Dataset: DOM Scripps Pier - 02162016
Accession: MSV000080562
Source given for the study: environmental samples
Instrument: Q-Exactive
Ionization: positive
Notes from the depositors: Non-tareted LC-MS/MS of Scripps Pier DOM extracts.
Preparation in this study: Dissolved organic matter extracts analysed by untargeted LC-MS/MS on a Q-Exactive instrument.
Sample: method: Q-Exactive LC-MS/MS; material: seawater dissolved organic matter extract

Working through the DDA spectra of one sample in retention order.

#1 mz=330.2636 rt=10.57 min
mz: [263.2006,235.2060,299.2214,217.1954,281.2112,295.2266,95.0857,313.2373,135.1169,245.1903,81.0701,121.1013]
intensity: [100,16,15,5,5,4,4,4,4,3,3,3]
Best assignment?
Ion formula C18H36NO4+; adduct and structure open. Estimated probability 1.00.

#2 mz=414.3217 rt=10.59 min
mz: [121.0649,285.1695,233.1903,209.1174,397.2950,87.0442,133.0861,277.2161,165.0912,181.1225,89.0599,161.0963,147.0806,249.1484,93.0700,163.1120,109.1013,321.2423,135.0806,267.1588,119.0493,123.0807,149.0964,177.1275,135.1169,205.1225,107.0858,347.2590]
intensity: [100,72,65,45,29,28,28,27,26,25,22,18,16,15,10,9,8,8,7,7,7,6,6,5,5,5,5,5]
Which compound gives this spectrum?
Likely formula C23H40O5 ([M+NH4]+, ion C23H44NO5+). Likely class: Benzene and substituted derivatives. Estimated probability 1.00.

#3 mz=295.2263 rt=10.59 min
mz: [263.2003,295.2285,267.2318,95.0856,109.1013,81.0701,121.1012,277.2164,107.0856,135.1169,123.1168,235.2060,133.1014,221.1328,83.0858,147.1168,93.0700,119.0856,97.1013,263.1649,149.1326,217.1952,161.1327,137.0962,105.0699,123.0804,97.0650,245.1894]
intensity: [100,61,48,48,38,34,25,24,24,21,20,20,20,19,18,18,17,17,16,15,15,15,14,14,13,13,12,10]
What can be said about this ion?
Ion formula C18H31O3+; adduct and structure open. Estimated probability 1.00.

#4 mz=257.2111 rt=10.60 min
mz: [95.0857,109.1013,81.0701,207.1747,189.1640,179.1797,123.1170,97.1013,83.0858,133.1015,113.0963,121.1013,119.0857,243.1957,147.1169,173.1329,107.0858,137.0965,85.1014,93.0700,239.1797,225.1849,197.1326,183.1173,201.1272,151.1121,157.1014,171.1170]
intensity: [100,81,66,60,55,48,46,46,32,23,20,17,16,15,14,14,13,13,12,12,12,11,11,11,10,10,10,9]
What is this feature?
Ion formula C15H29O3+; adduct and structure open. Estimated probability 1.00.

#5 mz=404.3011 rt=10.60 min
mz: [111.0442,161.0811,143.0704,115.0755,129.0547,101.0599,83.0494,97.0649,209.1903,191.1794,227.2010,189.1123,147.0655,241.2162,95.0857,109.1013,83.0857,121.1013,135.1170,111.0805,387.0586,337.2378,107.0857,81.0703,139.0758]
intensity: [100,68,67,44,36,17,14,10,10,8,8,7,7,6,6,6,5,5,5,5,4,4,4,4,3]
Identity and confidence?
Likely formula C21H38O6 ([M+NH4]+, ion C21H42NO6+). Estimated probability 0.99.

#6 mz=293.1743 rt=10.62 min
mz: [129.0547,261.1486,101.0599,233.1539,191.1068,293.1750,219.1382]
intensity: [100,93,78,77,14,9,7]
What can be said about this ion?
Likely formula C17H24O4 ([M+H]+, ion C17H25O4+). Estimated probability 1.00.
Ranked candidates for C17H24O4 [M+H]+: 0.11 COC(=O)CCCC(=O)c1cc(C(C)C)c(OC)cc1C; 0.06 methyl 5-(4-ethoxy-2,3,6-trimethylphenyl)-5-oxopentanoate, CCOc1cc(C)c(C(=O)CCCC(=O)OC)c(C)c1C; 0.83 other

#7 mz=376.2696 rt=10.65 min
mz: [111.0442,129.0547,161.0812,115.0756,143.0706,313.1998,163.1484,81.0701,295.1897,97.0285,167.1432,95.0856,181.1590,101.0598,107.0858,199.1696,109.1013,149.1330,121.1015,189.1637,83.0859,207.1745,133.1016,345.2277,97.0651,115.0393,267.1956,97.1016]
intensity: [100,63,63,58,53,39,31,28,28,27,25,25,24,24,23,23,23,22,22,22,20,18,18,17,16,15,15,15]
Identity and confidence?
Likely formula C19H34O6 ([M+NH4]+, ion C19H38NO6+). Likely class: Fatty Acyls. Estimated probability 0.97.

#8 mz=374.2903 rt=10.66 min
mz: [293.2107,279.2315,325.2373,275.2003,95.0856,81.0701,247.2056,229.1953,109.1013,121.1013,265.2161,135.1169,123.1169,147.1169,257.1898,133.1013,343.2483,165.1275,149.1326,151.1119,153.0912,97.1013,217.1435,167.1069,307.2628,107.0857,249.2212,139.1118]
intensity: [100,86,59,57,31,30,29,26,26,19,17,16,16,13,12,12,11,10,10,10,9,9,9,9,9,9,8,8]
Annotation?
Ion formula C20H40NO5+; adduct and structure open. Estimated probability 1.00.
